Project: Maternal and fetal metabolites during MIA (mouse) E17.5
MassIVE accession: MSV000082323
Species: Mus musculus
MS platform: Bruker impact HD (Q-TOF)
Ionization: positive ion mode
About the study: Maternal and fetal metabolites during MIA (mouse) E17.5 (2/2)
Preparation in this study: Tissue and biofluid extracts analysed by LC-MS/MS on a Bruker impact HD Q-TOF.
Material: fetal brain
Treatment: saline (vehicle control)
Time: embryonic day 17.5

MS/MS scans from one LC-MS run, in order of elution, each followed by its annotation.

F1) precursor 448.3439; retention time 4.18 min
- <10%: 81.070 [C6H9+]	93.068	95.086 [C7H11+]	109.104	129.080	135.085	144.103 [C7H14NO2+]	145.104	154.947	159.124	163.149 [C12H19+]	177.165 [C13H21+]	203.142	260.238 [C18H30N+ loss of C9H16O4]	402.064	445.304
- 10-40%: 85.028 [C4H5O2+]
- >40%: 448.345 [C27H46NO4+ (precursor)]
Annotation: The ion is C27H46NO4+.

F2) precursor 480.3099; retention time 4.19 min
- <10%: 124.061	135.118	155.020	198.055 [C5H13NO5P+]	198.871	238.070	265.254	297.088	321.132	345.193	371.282	419.260 [C21H40O6P+ loss of C2H7NO]	463.310
- 10-40%: 308.298 [C20H38NO+ loss of C3H9O6P]	340.298	462.302 [C23H45NO6P+ loss of H2O]
- >40%: 339.291 [C21H39O3+ loss of C2H8NO4P]	480.308 [C23H47NO7P+ (precursor)]
Annotation: Level 3: LPE 18:1 | C23H46NO7P | [M+H]+.

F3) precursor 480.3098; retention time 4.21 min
- <10%: 216.065 [C5H15NO6P+]	265.254	308.295	309.300	341.296	419.258 [C21H40O6P+ loss of C2H7NO]	463.304
- 10-40%: 340.296	462.300 [C23H45NO6P+ loss of H2O]
- >40%: 339.291 [C21H39O3+ loss of C2H8NO4P]	480.310 [C23H47NO7P+ (precursor)]
Annotation: Lipid: LPE 18:1 (C23H46NO7P, [M+H]+).

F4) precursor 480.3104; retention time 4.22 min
- <10%: 142.029	173.022	216.065	308.298 [C20H38NO+ loss of C3H9O6P]	309.302	341.294	419.259 [C21H40O6P+ loss of C2H7NO]	463.302
- 10-40%: 340.295	462.301 [C23H45NO6P+ loss of H2O]
- >40%: 339.292 [C21H39O3+ loss of C2H8NO4P]	480.309 [C23H47NO7P+ (precursor)]
Annotation: [M+H]+ of LPE 18:1, C23H46NO7P (rule-based lipid annotation). The chain is known only by its carbons and double bonds.

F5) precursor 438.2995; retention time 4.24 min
- <10%: 84.082	155.012 [C3H8O5P+]	198.057	245.263	265.288	266.209	267.288	285.303	311.234	364.262 [C18H39NO4P+ loss of C3H6O2]	397.279	401.224	420.291 [C21H43NO5P+ loss of H2O]	421.290	436.253
- 10-40%: 266.287 [C18H36N+ loss of C3H9O6P]	284.296 [C18H38NO+ loss of C3H7O5P]
- >40%: 438.300 [C21H45NO6P+ (precursor)]
Annotation: Likely formula C21H44NO6P ([M+H]+, ion C21H45NO6P+). Class: Glycerophospholipids.

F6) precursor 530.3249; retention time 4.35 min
- <10%: 91.054	117.074	189.161	216.065 [C5H15NO6P+]	270.280	339.212 [C19H32O3P+ loss of C8H17NO4]	358.309	390.309	424.171	434.224	451.203	478.340	487.296	513.323 [C27H48NO6P+•]	527.218
- 10-40%: 389.308 [C25H41O3+ loss of C2H8NO4P]	512.316 [C27H47NO6P+ loss of H2O]
- >40%: 530.326 [C27H49NO7P+ (precursor)]
Annotation: [M+H]+ of LPE 22:4, C27H48NO7P (rule-based lipid annotation). The chain is known only by its carbons and double bonds.

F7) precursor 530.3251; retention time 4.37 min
- <10%: 105.067	133.105	189.167	203.160	216.062	219.165	358.308	420.195	487.280	488.292	509.215	513.315	527.383	528.283
- 10-40%: 389.305	390.310	512.316 [C27H47NO6P+ loss of H2O]
- >40%: 530.326 [C27H49NO7P+ (precursor)]
Annotation: Level 3: LPE 22:4 | C27H48NO7P | [M+H]+.

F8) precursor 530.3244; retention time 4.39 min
- <10%: 77.041	109.109	125.096 [C8H13O+]	142.029	179.139	216.064 [C5H15NO6P+]	277.077	286.917	358.307	359.321 [C24H41NO+•]	469.273 [C25H42O6P+ loss of C2H7NO]	487.276	513.326 [C27H48NO6P+•]	527.380
- 10-40%: 389.306 [C25H41O3+ loss of C2H8NO4P]	390.310	512.314 [C27H47NO6P+ loss of H2O]
- >40%: 530.327 [C27H49NO7P+ (precursor)]
Annotation: [M+H]+ of LPE 22:4, C27H48NO7P (rule-based lipid annotation).

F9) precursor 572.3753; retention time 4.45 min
- <10%: 97.104	152.059	184.033	258.116	304.260	312.859	325.165	383.317 [C23H43O4+ loss of C7H12NO3P]	389.310	390.310	427.170	456.794	489.679	508.277
- 10-40%: 104.107 [C5H14NO+]	124.999
- >40%: 184.075 [C5H15NO4P+]	572.373 [C30H55NO7P+ (precursor)]
Annotation: LPC 22:4, C30H54NO7P, [M+H]+; lysophosphatidylcholine by its class-specific fragments.

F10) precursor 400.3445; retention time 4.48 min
- <10%: 144.109	239.236	341.271 [C20H37O4+ loss of C3H9N]	342.271
- 10-40%: 85.029 [C4H5O2+]
- >40%: 400.344 [C23H46NO4+ (precursor)]
Annotation: The ion is C23H46NO4+. Class: Fatty Acyls.

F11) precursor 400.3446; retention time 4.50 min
- <10%: 85.103	86.033	144.103 [C7H14NO2+]	239.235	341.271 [C20H37O4+ loss of C3H9N]	342.268 [C19H36NO4+ loss of C4H10]
- 10-40%: 85.029 [C4H5O2+]
- >40%: 400.345 [C23H46NO4+ (precursor)]
Annotation: [M+H]+ of CAR 16:0, C23H45NO4 (rule-based lipid annotation). The spectrum gives chain length, not branching or attachment site.

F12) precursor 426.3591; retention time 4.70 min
- <10%: 83.087	85.100	95.088	135.117	145.107	163.132	190.964	232.199	241.151	265.258	337.205	353.179	355.223	367.281	371.243	424.716
- 10-40%: 85.029 [C4H5O2+]
- >40%: 426.359 [C25H48NO4+ (precursor)]
Annotation: The ion is C25H48NO4+. Class: Fatty Acyls.

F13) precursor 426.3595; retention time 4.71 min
- <10%: 111.121	144.104 [C7H14NO2+]	162.113 [C7H16NO3+]	238.976	241.146 [C13H21O4+ loss of C12H27N]	247.244	265.251	269.186	311.222	331.321	337.205	367.287 [C22H39O4+ loss of C3H9N]	368.290
- 10-40%: 85.029 [C4H5O2+]
- >40%: 426.360 [C25H48NO4+ (precursor)]
Annotation: Fragments are those of a acylcarnitine. Mass fits CAR 18:1, C25H47NO4, as [M+H]+. The chain is known only by its carbons and double bonds.

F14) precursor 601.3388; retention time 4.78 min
- <10%: 98.985 [H4O4P+]	155.011	173.023 [C3H10O6P+]	261.037	267.278	274.023	317.067	335.078 [C9H20O11P+]	415.329	421.277	495.281	565.329	584.327	599.408	601.337 [C27H54O12P+ (precursor)]
- 10-40%: 342.311	583.323
- >40%: 341.307 [C21H41O3+]
Annotation: [M+H]+ of LPI 18:0, C27H53O12P.

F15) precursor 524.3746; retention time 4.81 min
- <10%: 88.041	95.085	106.051 [C3H8NO3+]	125.002	173.023	185.077	342.304	421.276 [C21H42O6P+ loss of C5H13NO]	506.360	508.311	522.367
- 10-40%: 341.307 [C21H41O3+ loss of C5H14NO4P]
- >40%: 184.075 [C5H15NO4P+]	524.374 [C26H55NO7P+ (precursor)]
Annotation: The ion is C26H55NO7P+. Class: Glycerophospholipids.

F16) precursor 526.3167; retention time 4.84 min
- <10%: 86.096	125.002	155.012 [C3H8O5P+]	173.023 [C3H10O6P+]	185.078	260.055 [C6H15NO8P+]	354.299	422.278	509.308
- 10-40%: 88.040 [C3H6NO2+]	106.051 [C3H8NO3+]	342.312	421.275 [C21H42O6P+ loss of C3H7NO3]	508.305 [C24H47NO8P+ loss of H2O]
- >40%: 184.075 [C5H15NO4P+]	341.307 [C21H41O3+ loss of C3H8NO6P]	524.374	526.316 [C24H49NO9P+ (precursor)]
Annotation: [M+H]+ of LPS 18:0, C24H48NO9P.

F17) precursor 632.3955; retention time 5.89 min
- <10%: 105.001 [C3H5O2S+]	113.008 [CH5O6+]	113.133 [C8H17+]	130.035	144.012 [C5H6NO2S+]	158.028 [C6H8NO2S+]	216.035 [C8H10NO4S+]	233.062	234.047	401.333 [C26H43NO2+•]	504.358 [C26H50NO8+ loss of C5H8N2S]	505.360	557.359	558.364 [C28H52N3O6S+ loss of C3H6O2]	615.373 [C31H55N2O8S+ loss of NH3]
- 10-40%: 400.325 [C26H42NO2+]	503.351 [C29H47N2O5+ loss of C2H11NO3S]
- >40%: 632.394 [C31H58N3O8S+ (precursor)]
Annotation: Likely formula C31H57N3O8S ([M+H]+, ion C31H58N3O8S+). Class: Carboxylic acids and derivatives.
Candidates for C31H57N3O8S [M+H]+, with the chance of each: CCCCCCCCCCCCCCCCCCOC(=O)CCSCC(NC(=O)CCC(N)C(=O)O)C(=O)NCC(=O)O (in silico) (0.22); other (0.78)

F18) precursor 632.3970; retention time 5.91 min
- <10%: 83.087 [C6H11+]	105.001 [C3H5O2S+]	130.034 [C5H8NOS+]	144.014	184.073 [C7H10N3O3+]	216.031	233.059	234.039	357.293 [C23H37N2O+]	401.330	486.329 [C26H48NO5S+ loss of C5H10N2O3]	504.356	558.360 [C28H52N3O6S+ loss of C3H6O2]	559.356
- 10-40%: 400.326	503.355 [C26H51N2O5S+ loss of C5H7NO3]	557.364 [C29H53N2O6S+ loss of C2H5NO2]
- >40%: 632.395 [C31H58N3O8S+ (precursor)]
Annotation: Likely formula C31H57N3O8S ([M+H]+, ion C31H58N3O8S+). Class: Carboxylic acids and derivatives.
Candidates for C31H57N3O8S [M+H]+, with the chance of each: CCCCCCCCCCCCCCCCCCOC(=O)CCSCC(NC(=O)CCC(N)C(=O)O)C(=O)NCC(=O)O (in silico) (0.22); other (0.78)

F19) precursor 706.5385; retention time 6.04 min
- <10%: 125.001 [C2H6O4P+]	185.076	274.076	292.100	614.201	703.572	704.547	704.591
- >40%: 184.076 [C5H15NO4P+]	706.538 [C38H77NO8P+ (precursor)]
Annotation: Lipid: PC 30:0 (C38H76NO8P, [M+H]+).

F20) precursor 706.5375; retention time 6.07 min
- <10%: 125.000 [C2H6O4P+]	703.581
- 10-40%: 185.079	706.540 [C38H77NO8P+ (precursor)]
- >40%: 184.076 [C12H10NO+]
Annotation: phosphatidylcholine; PC 30:0; C38H76NO8P; [M+H]+. Sum composition; the individual chains are not resolved.
